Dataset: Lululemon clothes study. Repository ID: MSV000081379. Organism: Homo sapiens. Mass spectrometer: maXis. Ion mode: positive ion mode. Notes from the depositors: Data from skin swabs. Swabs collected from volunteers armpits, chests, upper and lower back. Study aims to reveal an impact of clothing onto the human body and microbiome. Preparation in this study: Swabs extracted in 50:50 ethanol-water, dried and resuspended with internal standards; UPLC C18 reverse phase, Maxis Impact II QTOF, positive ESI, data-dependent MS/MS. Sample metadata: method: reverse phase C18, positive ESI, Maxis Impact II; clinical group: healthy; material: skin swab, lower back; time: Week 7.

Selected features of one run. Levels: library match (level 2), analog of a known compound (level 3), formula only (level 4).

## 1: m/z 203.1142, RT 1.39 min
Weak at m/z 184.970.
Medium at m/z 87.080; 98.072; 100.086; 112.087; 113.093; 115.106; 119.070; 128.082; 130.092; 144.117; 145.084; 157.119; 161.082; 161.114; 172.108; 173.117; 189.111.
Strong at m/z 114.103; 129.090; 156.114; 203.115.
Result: Composition C7H15N4O3+; not identified further. Likely class: Organonitrogen compounds. Confidence 1.00.
Peaks: 87.080 C5H11O+; 98.072 C4H8N3+; 100.086 C4H10N3+; 112.087 C5H10N3+; 114.103 C5H12N3+; 119.070 C5H11O3+; 128.082 C5H10N3O+; 203.115 precursor

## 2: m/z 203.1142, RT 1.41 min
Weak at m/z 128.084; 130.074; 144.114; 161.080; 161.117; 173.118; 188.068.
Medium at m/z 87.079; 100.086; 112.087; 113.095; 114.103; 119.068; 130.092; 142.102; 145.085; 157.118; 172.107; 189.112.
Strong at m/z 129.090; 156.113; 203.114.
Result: Tentative: Dinotefuran (C7H14N4O3, [M+H]+), CN=C(NCC1CCOC1)N[N+](=O)[O-], or a close isomer.
Peaks: 100.086 C4H10N3+; 112.087 C5H10N3+; 114.103 C5H12N3+; 203.114 precursor

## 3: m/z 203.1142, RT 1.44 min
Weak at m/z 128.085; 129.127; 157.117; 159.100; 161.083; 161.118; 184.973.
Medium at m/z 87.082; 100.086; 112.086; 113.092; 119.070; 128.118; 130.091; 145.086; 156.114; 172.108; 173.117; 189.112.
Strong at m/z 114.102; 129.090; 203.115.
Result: Composition C7H15N4O3+; not identified further. Likely class: Organonitrogen compounds. Confidence 1.00.
Peaks: 87.082 C5H11O+; 100.086 C4H10N3+; 112.086 C5H10N3+; 114.102 C5H12N3+; 119.070 C5H11O3+; 128.118 C6H14N3+; 203.115 precursor

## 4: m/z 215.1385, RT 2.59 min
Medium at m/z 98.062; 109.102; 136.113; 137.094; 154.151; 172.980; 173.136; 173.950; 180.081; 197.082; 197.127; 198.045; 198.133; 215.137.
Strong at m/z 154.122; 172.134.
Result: Likely formula C10H18N2O3 ([M+H]+, ion C10H19N2O3+). Confidence 0.97.
Structure candidates for C10H18N2O3 [M+H]+, most likely first: 38% Dethiobiotin, CC1NC(=O)NC1CCCCCC(=O)O; 16% 2-[1-[(carbamoylamino)methyl]cyclohexyl]acetic acid, NC(=O)NCC1(CC(=O)O)CCCCC1; 46% not listed
Peaks: 98.062 C5H8NO+; 109.102 C8H13+; 136.113 C9H14N+; 137.094 C4H13N2O3+; 154.122 C9H16NO+; 172.134 C9H18NO2+; 197.127 C10H17N2O2+

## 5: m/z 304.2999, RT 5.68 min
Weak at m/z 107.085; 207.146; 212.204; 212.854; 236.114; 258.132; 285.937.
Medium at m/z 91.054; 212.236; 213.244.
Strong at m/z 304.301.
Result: Benzododecinium, CCCCCCCCCCCC[N+](C)(C)Cc1ccccc1 or a close isomer (C21H38N, [M]+). Likely class: Benzene and substituted derivatives. Confidence 0.92.
Structure candidates for C21H38N [M]+, most likely first: 92% Benzododecinium, CCCCCCCCCCCC[N+](C)(C)Cc1ccccc1; 8% not listed
Peaks: 91.054 C7H7+; 107.085 C8H11+; 212.236 C14H30N+; 304.301 precursor

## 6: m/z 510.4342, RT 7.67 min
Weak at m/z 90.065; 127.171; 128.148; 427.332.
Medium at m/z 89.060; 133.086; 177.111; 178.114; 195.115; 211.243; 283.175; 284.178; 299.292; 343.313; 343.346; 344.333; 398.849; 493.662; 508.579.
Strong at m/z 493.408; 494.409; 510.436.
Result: Composition C27H60NO7+; not identified further. Confidence 0.99.
Peaks: 211.243 C15H31+; 283.175 C12H27O7+; 493.408 C27H57O7+; 510.436 precursor
